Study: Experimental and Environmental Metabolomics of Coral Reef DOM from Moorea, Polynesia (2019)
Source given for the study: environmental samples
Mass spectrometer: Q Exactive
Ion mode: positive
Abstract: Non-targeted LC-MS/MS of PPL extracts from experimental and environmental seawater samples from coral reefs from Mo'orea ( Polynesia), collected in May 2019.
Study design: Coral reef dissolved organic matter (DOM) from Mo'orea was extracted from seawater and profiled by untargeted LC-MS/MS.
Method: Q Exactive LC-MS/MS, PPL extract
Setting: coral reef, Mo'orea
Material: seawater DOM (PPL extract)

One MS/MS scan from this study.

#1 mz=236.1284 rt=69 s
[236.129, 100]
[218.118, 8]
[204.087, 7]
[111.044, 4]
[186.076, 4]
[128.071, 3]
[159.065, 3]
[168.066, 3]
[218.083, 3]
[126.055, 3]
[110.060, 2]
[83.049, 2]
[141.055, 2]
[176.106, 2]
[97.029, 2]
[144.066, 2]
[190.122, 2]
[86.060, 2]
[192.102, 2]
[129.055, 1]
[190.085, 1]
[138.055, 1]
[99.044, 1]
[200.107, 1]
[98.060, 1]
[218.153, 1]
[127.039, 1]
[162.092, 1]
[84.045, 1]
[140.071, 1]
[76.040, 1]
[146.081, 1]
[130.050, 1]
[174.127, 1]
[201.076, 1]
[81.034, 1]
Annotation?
Composition C13H18NO3+; not identified further. Estimated probability 0.99.
Peaks:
- 76.040 C2H6NO2+
- 81.034 C5H5O+
- 83.049 C5H7O+
- 84.045 C4H6NO+
- 86.060 C4H8NO+
- 97.029 C5H5O2+
- 98.060 C5H8NO+
- 99.044 C5H7O2+
- 110.060 C6H8NO+
- 111.044 C6H7O2+
- 126.055 C6H8NO2+
- 127.039 C6H7O3+
- 128.071 C6H10NO2+
- 129.055 C6H9O3+
- 130.050 C5H8NO3+
- 138.055 C7H8NO2+ loss of C6H10O
- 140.071 C7H10NO2+ loss of C6H8O
- 141.055 C7H9O3+ loss of C6H9N
- 144.066 C6H10NO3+ loss of C7H8
- 146.081 C6H12NO3+ loss of C7H6
- 162.092 C10H12NO+ loss of C3H6O2
- 168.066 C8H10NO3+ loss of C5H8
- 174.127 C12H16N+ loss of CH2O3
- 190.122 C12H16NO+ loss of CH2O2
- 192.102 C11H14NO2+ loss of C2H4O
- 200.107 C13H14NO+ loss of 2 H2O
- 218.118 C13H16NO2+ loss of H2O
- 236.129 precursor
